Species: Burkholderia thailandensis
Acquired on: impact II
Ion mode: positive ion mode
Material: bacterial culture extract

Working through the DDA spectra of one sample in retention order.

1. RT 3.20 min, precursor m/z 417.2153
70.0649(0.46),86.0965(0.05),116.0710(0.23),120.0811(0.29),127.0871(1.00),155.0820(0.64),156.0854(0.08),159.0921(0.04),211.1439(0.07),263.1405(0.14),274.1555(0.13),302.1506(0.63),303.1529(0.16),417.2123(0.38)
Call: C21H29N4O5+; most likely C21H28N4O5 as [M+H]+. No structure assigned. Class: Polypeptides.
Peak formulas, by exact mass: 70.0649: C4H8N+ | 86.0965: C5H12N+ | 116.0710: C5H10NO2+ | 120.0811: C8H10N+ | 127.0871: C6H11N2O+ | 155.0820: C7H11N2O2+ | 159.0921: C10H11N2+ | 211.1439: C11H19N2O2+ | 263.1405: C14H19N2O3+ | 274.1555: C15H20N3O2+ | 302.1506: C16H20N3O3+ | 417.2123: C21H29N4O5+ (precursor)
Candidates for C21H28N4O5 [M+H]+, with the chance of each: NCC(=O)N1CCCC1C(=O)NC(Cc1ccccc1)C(=O)N1CCCC1C(=O)O (in silico), p=21% | other, p=79%

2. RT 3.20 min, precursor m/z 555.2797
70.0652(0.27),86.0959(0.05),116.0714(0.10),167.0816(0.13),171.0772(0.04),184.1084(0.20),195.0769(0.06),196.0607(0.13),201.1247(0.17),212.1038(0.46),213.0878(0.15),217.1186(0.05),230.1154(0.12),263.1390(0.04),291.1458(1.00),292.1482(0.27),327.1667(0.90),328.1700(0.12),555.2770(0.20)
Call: C24H39N6O9+; most likely C24H38N6O9 as [M+H]+. No structure assigned. Class: Polypeptides.
Peak formulas, by exact mass: 70.0652: C4H8N+ | 86.0959: C5H12N+ | 116.0714: C5H10NO2+ | 167.0816: C8H11N2O2+ | 171.0772: C7H11N2O3+ | 184.1084: C8H14N3O2+ | 195.0769: C9H11N2O3+ | 201.1247: C9H17N2O3+ | 212.1038: C9H14N3O3+ | 263.1390: C14H19N2O3+ | 555.2770: C24H39N6O9+ (precursor)

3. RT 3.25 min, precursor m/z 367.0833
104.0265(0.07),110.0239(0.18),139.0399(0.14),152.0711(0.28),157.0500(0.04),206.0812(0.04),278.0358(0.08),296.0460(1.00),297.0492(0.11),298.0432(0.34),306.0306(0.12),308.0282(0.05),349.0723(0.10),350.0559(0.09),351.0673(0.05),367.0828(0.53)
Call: C14H21Cl2N2O5+; most likely C14H20Cl2N2O5 as [M+H]+. No structure assigned.
Peak formulas, by exact mass: 104.0265: C4H7ClN+ | 110.0239: C5H4NO2+ | 139.0399: C7H7O3+ | 152.0711: C8H10NO2+ | 157.0500: C7H9O4+ | 206.0812: C11H12NO3+ | 278.0358: C11H14Cl2NO3+ (loss of C3H7NO2) | 296.0460: C11H16Cl2NO4+ (loss of C3H5NO) | 306.0306: C12H14Cl2NO4+ (loss of C2H7NO) | 349.0723: C14H19Cl2N2O4+ (loss of H2O) | 350.0559: C14H18Cl2NO5+ (loss of NH3) | 367.0828: C14H21Cl2N2O5+ (precursor)
Candidates for C14H20Cl2N2O5 [M+H]+, with the chance of each: CC(N)C(=O)NC1C2CC(O)CC(O)=C2C(=O)OC1(C)C(Cl)Cl, p=47% | CC(N)C(=O)NC1C2C(=C(O)CCC2O)C(=O)OC1(C)C(Cl)Cl, p=18% | other, p=35%
